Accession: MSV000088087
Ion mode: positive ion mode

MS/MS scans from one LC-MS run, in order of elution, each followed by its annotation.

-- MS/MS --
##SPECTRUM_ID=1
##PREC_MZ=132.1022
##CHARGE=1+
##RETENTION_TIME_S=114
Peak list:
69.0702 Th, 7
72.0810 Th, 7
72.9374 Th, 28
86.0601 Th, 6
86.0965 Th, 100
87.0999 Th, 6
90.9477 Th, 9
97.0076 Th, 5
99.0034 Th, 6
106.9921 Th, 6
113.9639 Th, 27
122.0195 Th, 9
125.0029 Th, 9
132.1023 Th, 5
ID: The ion is C6H14NO2+. Possibly formed in the source. (p = 1.00)

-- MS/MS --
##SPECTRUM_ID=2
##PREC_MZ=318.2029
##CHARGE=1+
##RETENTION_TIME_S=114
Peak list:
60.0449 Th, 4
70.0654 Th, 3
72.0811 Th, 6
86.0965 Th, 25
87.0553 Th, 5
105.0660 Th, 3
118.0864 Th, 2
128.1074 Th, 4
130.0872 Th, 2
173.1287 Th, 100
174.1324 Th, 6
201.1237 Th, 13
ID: C14H28N3O5+; most likely C14H27N3O5 as [M+H]+. No structure assigned. (p = 0.99).
Ranked candidates for C14H27N3O5 [M+H]+: Ser-Ile-Val, CCC(C)C(NC(=O)C(N)CO)C(=O)NC(C(=O)O)C(C)C: 0.35; Ser-Leu-Val, CC(C)CC(NC(=O)C(N)CO)C(=O)NC(C(=O)O)C(C)C: 0.11; other: 0.54

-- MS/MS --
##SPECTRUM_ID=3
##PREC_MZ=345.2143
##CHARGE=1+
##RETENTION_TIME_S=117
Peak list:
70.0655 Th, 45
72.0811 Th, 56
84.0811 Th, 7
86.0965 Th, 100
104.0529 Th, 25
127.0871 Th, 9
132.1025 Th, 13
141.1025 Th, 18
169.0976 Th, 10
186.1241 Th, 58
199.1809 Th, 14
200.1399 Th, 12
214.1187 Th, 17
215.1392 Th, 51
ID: C15H29N4O5+; most likely C15H28N4O5 as [M+H]+. No structure assigned. (p = 0.99)

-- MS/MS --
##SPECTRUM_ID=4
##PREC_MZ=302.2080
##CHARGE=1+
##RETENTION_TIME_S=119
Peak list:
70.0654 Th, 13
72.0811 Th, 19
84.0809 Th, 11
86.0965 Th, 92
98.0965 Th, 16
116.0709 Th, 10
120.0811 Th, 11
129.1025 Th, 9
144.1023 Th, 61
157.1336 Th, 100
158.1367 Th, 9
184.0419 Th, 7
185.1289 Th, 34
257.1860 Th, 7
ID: C14H28N3O4+; most likely C14H27N3O4 as [M+H]+. No structure assigned. (p = 0.96).
Ranked candidates for C14H27N3O4 [M+H]+: Ala-Ile-Val, CCC(C)C(NC(=O)C(C)N)C(=O)NC(C(=O)O)C(C)C: 0.10; Ala-Leu-Val, CC(C)CC(NC(=O)C(C)N)C(=O)NC(C(=O)O)C(C)C: 0.05; other: 0.85

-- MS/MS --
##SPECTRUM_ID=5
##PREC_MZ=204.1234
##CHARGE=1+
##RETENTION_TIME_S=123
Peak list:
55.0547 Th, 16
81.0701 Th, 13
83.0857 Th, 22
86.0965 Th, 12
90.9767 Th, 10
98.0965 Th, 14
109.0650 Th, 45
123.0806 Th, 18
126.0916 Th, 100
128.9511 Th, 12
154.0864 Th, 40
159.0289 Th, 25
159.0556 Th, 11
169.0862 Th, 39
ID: The ion is C9H18NO4+. (p = 0.99)

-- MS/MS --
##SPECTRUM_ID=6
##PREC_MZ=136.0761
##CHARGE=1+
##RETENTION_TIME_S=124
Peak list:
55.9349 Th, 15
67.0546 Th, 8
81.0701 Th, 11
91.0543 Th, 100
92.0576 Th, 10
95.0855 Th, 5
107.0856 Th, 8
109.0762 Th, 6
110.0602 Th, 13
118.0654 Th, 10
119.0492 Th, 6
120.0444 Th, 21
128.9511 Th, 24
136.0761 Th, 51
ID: The ion is C8H10NO+. (p = 1.00)

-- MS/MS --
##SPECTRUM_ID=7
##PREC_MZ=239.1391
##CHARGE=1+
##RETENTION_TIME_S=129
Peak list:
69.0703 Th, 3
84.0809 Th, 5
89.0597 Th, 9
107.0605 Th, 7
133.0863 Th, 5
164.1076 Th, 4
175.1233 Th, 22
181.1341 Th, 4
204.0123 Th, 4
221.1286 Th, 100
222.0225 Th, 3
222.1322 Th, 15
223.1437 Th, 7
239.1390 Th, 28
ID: C12H19N2O3+; most likely C12H18N2O3 as [M+H]+. No structure assigned. (p = 0.95)

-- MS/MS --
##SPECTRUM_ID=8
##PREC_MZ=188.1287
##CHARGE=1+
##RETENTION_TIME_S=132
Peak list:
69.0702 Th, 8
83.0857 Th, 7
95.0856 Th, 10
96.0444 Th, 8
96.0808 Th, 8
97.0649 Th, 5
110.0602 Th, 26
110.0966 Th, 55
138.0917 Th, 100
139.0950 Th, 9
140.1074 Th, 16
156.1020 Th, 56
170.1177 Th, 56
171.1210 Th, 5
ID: The ion is C9H18NO3+. (p = 1.00)

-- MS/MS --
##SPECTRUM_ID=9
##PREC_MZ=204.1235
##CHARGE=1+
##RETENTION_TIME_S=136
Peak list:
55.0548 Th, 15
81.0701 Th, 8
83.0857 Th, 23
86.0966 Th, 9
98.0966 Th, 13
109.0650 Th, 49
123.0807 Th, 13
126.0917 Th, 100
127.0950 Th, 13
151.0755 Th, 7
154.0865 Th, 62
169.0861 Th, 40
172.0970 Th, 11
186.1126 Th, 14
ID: The ion is C9H18NO4+. (p = 0.99)

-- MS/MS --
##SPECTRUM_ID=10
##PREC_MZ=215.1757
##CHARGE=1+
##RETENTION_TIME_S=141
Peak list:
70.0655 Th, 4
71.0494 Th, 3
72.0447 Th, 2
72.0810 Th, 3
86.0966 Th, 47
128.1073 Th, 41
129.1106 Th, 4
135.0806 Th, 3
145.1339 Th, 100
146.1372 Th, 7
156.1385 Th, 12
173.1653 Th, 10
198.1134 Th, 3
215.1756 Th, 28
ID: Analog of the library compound (CCC(=O)NCCCCCNC(C)=O); mass difference +14.0157, +CH2. So [M+H]+ of C11H22N2O2. Reads as one more CH2 (methylated form or homolog). Treat the relationship as a lead only.

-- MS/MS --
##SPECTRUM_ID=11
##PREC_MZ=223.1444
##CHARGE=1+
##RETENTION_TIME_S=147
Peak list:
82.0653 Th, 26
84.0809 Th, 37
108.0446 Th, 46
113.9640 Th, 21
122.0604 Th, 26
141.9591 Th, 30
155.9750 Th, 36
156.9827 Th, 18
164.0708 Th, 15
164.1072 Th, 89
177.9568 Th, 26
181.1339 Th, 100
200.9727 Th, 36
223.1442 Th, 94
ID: The ion is C12H19N2O2+. (p = 0.98)

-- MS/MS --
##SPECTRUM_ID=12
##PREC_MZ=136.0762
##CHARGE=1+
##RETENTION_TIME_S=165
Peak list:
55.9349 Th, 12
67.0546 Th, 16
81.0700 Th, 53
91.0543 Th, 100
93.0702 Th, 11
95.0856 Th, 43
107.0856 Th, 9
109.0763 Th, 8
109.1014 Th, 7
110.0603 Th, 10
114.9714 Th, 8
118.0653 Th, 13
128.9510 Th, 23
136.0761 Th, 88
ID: The ion is C8H10NO+. (p = 1.00)

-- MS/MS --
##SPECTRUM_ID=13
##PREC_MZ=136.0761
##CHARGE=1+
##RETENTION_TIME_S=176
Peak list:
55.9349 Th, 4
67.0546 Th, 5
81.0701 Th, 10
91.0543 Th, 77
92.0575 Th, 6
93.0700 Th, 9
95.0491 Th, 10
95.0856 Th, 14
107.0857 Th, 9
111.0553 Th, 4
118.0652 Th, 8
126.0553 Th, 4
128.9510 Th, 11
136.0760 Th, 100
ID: The ion is C8H10NO+. (p = 1.00)

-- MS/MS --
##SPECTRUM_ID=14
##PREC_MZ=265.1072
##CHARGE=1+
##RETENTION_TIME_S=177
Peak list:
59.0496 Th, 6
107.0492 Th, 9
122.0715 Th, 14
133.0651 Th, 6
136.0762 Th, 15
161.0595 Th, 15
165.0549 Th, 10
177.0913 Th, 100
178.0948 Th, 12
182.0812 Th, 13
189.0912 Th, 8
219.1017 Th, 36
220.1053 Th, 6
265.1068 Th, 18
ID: The ion is C14H17O5+. (p = 0.96)

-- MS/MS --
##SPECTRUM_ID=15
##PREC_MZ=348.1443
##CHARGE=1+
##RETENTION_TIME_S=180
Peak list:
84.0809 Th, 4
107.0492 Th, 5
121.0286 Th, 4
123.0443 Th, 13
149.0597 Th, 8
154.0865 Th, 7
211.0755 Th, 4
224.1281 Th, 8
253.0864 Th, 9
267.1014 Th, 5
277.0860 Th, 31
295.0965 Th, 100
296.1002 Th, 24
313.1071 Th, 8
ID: C18H22NO6+; most likely C18H18O6 as [M+NH4]+. No structure assigned. (p = 0.94).
Ranked candidates for C18H18O6 [M+NH4]+: O=C(O)CCc1ccc(Oc2cc(CCC(=O)O)ccc2O)cc1: 0.09; O=C(O)CCc1ccc(O)c(-c2cc(CCC(=O)O)ccc2O)c1: 0.08; O=C(O)CC(c1cccc(O)c1)C(CC(=O)O)c1cccc(O)c1 (in silico): 0.03; other: 0.80

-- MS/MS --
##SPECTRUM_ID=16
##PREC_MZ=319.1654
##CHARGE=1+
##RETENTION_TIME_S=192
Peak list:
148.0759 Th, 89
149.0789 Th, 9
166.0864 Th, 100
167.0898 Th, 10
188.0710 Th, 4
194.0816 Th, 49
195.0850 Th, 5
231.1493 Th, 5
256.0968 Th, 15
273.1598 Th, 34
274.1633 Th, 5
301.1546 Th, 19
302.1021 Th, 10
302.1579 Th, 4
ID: C17H23N2O4+; most likely C17H22N2O4 as [M+H]+. No structure assigned. (p = 0.95)

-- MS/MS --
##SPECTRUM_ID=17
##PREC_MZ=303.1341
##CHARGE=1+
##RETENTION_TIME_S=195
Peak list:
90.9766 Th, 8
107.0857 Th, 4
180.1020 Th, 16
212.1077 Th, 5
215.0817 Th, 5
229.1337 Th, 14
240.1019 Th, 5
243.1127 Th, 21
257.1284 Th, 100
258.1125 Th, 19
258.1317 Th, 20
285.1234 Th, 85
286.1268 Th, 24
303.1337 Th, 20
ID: The ion is C16H19N2O4+. (p = 1.00)

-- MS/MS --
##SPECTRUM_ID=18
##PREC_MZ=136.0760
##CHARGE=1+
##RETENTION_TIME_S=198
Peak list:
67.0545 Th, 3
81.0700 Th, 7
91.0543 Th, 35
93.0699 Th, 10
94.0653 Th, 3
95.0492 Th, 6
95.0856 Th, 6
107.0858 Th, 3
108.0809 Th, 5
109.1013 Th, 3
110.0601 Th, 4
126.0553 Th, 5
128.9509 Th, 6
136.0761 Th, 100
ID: The ion is C8H10NO+. (p = 1.00)

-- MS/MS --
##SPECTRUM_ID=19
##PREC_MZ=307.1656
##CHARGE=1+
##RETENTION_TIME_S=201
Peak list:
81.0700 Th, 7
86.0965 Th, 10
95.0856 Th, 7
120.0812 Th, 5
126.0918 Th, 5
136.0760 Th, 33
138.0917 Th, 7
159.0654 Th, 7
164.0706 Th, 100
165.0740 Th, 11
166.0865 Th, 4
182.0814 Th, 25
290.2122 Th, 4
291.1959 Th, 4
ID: Ion formula probably C16H23N2O4+. Another ion of the same compound would help confirm this. (p = 0.86)

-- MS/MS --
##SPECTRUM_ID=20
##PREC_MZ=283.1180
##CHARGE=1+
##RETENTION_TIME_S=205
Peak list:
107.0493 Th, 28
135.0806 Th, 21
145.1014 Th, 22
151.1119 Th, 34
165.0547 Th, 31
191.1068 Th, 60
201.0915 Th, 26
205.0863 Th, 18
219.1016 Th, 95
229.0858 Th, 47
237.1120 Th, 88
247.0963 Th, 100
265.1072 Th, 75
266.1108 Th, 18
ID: C14H19O6+; most likely C14H18O6 as [M+H]+. No structure assigned. (p = 0.92)

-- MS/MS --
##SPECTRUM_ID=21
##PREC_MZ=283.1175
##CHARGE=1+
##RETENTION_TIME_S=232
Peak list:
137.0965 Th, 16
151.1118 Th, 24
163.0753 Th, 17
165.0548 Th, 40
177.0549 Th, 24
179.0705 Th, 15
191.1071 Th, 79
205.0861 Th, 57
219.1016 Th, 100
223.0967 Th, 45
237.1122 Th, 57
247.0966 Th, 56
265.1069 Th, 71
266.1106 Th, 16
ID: C14H19O6+; most likely C14H18O6 as [M+H]+. No structure assigned. (p = 0.95)

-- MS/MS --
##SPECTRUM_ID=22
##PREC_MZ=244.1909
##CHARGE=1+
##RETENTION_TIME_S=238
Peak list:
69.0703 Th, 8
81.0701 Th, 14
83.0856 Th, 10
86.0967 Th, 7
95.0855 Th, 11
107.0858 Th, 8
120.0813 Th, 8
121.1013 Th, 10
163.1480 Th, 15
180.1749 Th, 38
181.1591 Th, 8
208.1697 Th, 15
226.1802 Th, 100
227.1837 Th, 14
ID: C13H26NO3+; most likely C13H25NO3 as [M+H]+. No structure assigned. (p = 0.96).
Ranked candidates for C13H25NO3 [M+H]+: 13-amino-13-oxotridecanoic acid, NC(=O)CCCCCCCCCCCC(=O)O (in silico): 0.21; other: 0.79

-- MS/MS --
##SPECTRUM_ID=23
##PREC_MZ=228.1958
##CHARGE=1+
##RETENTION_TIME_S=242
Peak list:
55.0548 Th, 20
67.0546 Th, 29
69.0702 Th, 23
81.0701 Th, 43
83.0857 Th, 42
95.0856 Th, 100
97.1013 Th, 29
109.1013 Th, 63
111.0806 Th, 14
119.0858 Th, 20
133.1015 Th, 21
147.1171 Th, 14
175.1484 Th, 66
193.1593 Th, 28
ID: The ion is C13H26NO2+. (p = 1.00)

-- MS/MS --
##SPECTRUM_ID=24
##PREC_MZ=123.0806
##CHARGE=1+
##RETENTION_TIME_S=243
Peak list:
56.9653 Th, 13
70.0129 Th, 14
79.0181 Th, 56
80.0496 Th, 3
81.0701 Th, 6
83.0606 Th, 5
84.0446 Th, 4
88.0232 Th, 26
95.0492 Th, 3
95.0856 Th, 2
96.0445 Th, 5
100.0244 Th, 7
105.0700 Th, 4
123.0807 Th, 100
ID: C8H11O+; most likely C8H10O as [M+H]+. No structure assigned. (p = 0.99)

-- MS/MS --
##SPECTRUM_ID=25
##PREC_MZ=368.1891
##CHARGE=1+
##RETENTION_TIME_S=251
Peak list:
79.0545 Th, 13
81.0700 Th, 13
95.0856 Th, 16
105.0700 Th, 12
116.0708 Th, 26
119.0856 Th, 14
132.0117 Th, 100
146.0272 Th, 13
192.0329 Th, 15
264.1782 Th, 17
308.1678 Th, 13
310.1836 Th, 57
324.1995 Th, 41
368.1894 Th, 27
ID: C19H30NO4S+; most likely C19H29NO4S as [M+H]+. No structure assigned. (p = 0.86)

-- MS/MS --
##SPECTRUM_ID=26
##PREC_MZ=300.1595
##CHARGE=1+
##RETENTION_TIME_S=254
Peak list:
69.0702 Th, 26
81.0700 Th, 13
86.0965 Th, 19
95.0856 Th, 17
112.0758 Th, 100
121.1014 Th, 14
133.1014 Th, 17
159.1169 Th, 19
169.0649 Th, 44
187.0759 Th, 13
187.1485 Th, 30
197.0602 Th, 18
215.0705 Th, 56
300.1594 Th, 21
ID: C18H22NO3+; most likely C18H21NO3 as [M+H]+. No structure assigned. (p = 0.96).
Ranked candidates for C18H21NO3 [M+H]+: O=C(C=CC=CC=Cc1ccc(O)c(O)c1)N1CCCCC1: 0.45; O=C(CC=CC=Cc1ccc2c(c1)OCO2)N1CCCCC1: 0.09; other: 0.46

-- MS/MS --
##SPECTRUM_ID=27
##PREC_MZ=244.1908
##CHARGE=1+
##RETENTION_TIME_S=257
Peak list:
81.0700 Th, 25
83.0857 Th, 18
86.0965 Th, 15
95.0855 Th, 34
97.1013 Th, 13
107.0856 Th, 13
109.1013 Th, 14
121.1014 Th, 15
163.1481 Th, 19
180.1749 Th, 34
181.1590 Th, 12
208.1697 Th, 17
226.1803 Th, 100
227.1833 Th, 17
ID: C13H26NO3+; most likely C13H25NO3 as [M+H]+. No structure assigned. (p = 0.94).
Ranked candidates for C13H25NO3 [M+H]+: 13-amino-13-oxotridecanoic acid, NC(=O)CCCCCCCCCCCC(=O)O (in silico): 0.21; other: 0.79

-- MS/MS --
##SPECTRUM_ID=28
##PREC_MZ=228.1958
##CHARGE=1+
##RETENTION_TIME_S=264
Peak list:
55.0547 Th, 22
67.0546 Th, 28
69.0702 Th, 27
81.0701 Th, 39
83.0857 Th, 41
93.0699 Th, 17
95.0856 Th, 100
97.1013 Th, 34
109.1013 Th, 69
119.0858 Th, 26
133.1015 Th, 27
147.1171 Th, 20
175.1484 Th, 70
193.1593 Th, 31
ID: The ion is C13H26NO2+. Likely class: Fatty Acyls. (p = 1.00)

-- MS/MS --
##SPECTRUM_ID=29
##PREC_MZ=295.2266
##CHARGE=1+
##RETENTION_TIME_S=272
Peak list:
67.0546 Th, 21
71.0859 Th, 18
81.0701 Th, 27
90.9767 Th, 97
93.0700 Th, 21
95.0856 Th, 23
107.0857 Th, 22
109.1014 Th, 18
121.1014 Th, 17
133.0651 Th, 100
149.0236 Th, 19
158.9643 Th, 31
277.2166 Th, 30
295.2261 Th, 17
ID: The ion is C18H31O3+. (p = 1.00)

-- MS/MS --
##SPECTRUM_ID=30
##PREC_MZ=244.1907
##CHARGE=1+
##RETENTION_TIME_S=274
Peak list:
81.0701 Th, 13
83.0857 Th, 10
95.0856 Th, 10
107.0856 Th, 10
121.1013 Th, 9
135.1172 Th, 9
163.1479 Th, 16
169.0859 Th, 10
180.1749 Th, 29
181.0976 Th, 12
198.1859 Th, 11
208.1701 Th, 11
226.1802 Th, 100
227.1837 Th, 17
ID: C13H26NO3+; most likely C13H25NO3 as [M+H]+. No structure assigned. (p = 0.94).
Ranked candidates for C13H25NO3 [M+H]+: 13-amino-13-oxotridecanoic acid, NC(=O)CCCCCCCCCCCC(=O)O (in silico): 0.21; other: 0.79
